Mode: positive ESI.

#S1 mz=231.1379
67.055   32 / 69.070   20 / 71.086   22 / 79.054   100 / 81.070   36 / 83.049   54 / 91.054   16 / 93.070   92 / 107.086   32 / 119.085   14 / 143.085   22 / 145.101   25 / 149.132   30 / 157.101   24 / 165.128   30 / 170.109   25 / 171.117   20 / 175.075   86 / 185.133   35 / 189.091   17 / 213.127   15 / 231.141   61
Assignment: Unknown. Observed at 3.1 min.

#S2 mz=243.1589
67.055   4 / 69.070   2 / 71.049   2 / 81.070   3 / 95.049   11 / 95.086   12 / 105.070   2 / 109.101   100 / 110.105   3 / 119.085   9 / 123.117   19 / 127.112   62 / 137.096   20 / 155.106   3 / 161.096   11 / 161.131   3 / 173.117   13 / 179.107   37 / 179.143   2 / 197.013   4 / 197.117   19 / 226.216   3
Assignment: Ion C13H23O4+, likely [M+H]+ of C13H22O4; structure open. (p = 0.98). Observed at 3.1 min.
Structure candidates for C13H22O4 [M+H]+, most likely first: CCOC(=O)CC12OC(CCC1C)C(C)(C)O2, p=0.05 | ethyl 3-methyl-2-(6-oxoheptyl)oxirane-2-carboxylate, CCOC(=O)C1(CCCCCC(C)=O)OC1C, p=0.03 | other, p=0.92

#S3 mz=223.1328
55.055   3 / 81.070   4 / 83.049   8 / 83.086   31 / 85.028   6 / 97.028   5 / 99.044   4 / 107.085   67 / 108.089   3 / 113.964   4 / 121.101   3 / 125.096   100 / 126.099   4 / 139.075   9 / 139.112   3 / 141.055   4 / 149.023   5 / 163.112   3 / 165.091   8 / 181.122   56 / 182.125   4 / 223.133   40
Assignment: The ion is C13H19O3+. (p = 0.99). Observed at 3.2 min.

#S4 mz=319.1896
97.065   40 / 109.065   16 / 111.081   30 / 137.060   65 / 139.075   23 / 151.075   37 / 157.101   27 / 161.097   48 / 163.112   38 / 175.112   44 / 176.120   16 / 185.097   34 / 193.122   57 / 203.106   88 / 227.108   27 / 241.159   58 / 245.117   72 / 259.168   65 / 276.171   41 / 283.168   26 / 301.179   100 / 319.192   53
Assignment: The ion is C19H27O4+. (p = 0.98). Observed at 3.2 min.

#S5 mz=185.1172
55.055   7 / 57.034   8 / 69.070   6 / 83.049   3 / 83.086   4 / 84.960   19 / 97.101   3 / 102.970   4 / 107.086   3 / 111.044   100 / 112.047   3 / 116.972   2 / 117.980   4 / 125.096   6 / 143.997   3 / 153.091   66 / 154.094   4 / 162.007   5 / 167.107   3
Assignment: Ion C10H17O3+, likely [M+H]+ of C10H16O3; structure open. (p = 0.95). Observed at 3.3 min.

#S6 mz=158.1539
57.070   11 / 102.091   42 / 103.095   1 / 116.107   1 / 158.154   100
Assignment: Ion C9H20NO+, likely [M+H]+ of C9H19NO; structure open. (p = 0.98). Observed at 3.3 min.

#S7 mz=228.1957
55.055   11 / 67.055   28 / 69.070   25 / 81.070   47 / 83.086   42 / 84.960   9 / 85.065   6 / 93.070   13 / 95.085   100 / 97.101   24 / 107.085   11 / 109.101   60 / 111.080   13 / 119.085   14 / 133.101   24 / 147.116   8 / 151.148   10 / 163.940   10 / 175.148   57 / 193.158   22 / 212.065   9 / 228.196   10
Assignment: The ion is C13H26NO2+. (p = 1.00). Observed at 3.3 min.

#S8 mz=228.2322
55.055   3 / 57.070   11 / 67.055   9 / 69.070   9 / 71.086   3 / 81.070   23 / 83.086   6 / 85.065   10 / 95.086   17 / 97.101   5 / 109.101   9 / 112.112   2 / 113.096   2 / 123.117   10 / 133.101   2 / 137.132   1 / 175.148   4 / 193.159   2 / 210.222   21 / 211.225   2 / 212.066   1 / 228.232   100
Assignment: Ion C14H30NO+, likely [M+H]+ of C14H29NO; structure open. (p = 0.85). Observed at 3.3 min.

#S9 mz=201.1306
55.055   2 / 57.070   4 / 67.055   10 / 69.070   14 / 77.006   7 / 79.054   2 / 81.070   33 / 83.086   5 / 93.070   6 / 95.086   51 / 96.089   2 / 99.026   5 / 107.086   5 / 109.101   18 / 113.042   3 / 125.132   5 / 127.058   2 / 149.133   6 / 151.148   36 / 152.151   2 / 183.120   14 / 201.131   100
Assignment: The ion is C11H21OS+. (p = 0.99). Observed at 3.3 min.

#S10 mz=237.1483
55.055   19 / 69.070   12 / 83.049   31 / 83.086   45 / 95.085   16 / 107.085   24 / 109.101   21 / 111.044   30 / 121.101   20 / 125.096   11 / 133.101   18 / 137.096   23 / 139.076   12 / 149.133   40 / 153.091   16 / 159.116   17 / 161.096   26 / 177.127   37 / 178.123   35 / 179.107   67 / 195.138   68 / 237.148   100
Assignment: The ion is C14H21O3+. (p = 1.00). Observed at 3.3 min.

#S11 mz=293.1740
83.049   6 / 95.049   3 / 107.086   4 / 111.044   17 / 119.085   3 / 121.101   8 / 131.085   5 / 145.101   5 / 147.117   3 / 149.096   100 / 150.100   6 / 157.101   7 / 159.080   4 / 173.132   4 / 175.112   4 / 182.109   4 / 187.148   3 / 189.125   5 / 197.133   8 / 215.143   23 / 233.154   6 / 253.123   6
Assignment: The ion is C17H25O4+. (p = 0.99). Observed at 3.3 min.

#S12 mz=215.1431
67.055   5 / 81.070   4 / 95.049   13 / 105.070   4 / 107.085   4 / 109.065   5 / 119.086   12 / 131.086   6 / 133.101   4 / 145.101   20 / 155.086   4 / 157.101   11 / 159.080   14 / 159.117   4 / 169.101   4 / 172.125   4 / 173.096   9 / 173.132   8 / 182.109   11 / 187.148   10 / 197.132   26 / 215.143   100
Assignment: The ion is C15H19O+. (p = 1.00). Observed at 3.3 min.

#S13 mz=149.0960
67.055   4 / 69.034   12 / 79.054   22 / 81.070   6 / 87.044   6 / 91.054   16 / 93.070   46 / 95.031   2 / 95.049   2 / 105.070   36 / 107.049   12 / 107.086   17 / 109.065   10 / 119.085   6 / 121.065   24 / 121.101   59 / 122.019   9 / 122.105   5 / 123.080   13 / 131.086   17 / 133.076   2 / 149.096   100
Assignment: The ion is C10H13O+. (p = 1.00). Observed at 3.3 min.

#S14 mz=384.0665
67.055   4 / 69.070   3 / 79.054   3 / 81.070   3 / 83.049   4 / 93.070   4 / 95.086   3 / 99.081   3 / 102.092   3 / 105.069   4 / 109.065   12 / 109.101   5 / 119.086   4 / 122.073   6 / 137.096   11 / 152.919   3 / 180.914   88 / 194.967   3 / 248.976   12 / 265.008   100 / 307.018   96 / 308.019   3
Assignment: Unassigned. Observed at 3.4 min.

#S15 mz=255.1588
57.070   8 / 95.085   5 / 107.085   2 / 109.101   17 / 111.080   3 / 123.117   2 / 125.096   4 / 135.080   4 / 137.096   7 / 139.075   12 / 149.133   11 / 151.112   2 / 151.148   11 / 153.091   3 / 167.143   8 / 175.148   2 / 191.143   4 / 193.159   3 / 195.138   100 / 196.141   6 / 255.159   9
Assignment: The ion is C14H23O4+. (p = 0.99). Observed at 3.4 min.

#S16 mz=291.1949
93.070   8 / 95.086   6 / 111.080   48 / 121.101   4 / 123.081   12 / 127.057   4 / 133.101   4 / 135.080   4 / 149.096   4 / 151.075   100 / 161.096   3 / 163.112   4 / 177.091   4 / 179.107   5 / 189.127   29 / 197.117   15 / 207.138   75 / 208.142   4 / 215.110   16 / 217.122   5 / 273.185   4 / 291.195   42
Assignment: The ion is C18H27O3+. (p = 0.99). Observed at 3.4 min.

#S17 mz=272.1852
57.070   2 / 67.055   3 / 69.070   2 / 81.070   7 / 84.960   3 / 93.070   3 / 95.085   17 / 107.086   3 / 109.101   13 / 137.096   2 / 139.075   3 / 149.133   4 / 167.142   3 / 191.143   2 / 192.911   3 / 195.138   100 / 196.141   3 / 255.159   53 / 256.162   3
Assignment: The ion is C14H26NO4+. (p = 1.00). Observed at 3.4 min.

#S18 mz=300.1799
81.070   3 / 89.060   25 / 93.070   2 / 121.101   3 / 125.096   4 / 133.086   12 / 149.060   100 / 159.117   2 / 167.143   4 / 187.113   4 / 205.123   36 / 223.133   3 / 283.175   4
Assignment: Ion C15H26NO5+, likely [M+NH4]+ of C15H22O5; structure open. (p = 0.95). Observed at 3.4 min.

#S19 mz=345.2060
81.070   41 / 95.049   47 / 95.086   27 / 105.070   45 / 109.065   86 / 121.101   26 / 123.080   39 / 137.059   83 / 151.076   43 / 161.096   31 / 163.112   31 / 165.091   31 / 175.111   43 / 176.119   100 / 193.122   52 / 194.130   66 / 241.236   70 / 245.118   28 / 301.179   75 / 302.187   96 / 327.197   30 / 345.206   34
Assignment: Ion C21H29O4+, likely [M+H]+ of C21H28O4; structure open. (p = 0.90). Observed at 3.4 min.
Structure candidates for C21H28O4 [M+H]+, most likely first: 21-hydroxypregn-4-ene-3,11,20-trione, CC12CCC(=O)C=C1CCC1C2C(=O)CC2(C)C(C(=O)CO)CCC12, p=0.40 | 11-Nor-9-carboxy-.DELTA.9-THC, CCCCCc1cc(O)c2c(c1)OC(C)(C)C1CCC(C(=O)O)=CC21, p=0.07 | 21-hydroxy-19-oxopregn-4-ene-3,20-dione, CC12CCC3C(CCC4=CC(=O)CCC43C=O)C1CCC2C(=O)CO, p=0.07 | other, p=0.46

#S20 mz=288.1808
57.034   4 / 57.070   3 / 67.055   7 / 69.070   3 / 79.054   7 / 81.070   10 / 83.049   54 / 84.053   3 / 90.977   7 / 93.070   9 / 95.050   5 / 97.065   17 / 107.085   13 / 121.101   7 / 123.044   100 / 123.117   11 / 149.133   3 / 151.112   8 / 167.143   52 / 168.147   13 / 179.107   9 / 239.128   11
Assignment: Ion C14H26NO5+, likely [M+NH4]+ of C14H22O5; structure open. (p = 0.97). Observed at 3.4 min.

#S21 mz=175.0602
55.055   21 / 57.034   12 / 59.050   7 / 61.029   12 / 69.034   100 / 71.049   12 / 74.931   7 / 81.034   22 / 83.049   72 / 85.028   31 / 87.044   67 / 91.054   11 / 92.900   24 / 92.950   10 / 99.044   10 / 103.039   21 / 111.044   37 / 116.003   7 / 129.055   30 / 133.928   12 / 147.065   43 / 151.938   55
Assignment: The ion is C7H11O5+. (p = 1.00). Observed at 3.4 min.

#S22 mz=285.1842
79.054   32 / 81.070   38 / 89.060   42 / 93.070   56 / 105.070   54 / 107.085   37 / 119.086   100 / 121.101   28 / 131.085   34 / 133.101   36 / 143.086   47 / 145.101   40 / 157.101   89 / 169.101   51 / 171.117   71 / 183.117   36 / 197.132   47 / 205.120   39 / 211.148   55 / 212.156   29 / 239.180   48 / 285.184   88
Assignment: The ion is C19H25O2+. (p = 0.99). Observed at 3.5 min.

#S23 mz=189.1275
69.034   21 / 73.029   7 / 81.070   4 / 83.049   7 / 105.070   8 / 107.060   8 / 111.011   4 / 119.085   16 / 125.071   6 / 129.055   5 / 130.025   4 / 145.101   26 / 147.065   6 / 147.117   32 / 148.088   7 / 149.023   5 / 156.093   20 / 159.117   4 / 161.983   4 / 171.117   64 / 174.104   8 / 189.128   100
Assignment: The ion is C13H17O+. (p = 1.00). Observed at 3.5 min.

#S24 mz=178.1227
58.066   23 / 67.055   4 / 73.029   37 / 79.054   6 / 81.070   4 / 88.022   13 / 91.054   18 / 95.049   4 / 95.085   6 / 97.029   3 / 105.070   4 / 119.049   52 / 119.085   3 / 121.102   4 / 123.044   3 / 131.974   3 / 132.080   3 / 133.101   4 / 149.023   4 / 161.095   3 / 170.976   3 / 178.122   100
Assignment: The ion is C11H16NO+. (p = 1.00). Observed at 3.5 min.
Structure candidates for C11H16NO [M]+, most likely first: trimethyl(phenacyl)azanium, C[N+](C)(C)CC(=O)c1ccccc1, p=0.26 | (2-formylphenyl)methyl-trimethylazanium, C[N+](C)(C)Cc1ccccc1C=O, p=0.20 | (3-formylphenyl)methyl-trimethylazanium, C[N+](C)(C)Cc1cccc(C=O)c1, p=0.13 | [(E)-2-(4-hydroxyphenyl)ethenyl]-trimethylazanium, C[N+](C)(C)C=Cc1ccc(O)cc1, p=0.12 | (4-formylphenyl)methyl-trimethylazanium, C[N+](C)(C)Cc1ccc(C=O)cc1, p=0.05 | other, p=0.24

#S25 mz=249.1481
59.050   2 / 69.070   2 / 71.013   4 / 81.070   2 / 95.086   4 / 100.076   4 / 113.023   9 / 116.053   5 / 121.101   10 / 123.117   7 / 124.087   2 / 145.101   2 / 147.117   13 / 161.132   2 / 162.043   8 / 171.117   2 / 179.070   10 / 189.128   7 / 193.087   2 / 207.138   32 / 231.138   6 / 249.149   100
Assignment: The ion is C15H21O3+. (p = 1.00). Observed at 3.5 min.

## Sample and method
Source given for the study: environmental samples
Instrument: Q Exactive
Preparation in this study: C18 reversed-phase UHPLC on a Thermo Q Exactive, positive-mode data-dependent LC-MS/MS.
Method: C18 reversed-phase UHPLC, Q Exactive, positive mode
Project: EMP 500 Metabolomics
Keywords: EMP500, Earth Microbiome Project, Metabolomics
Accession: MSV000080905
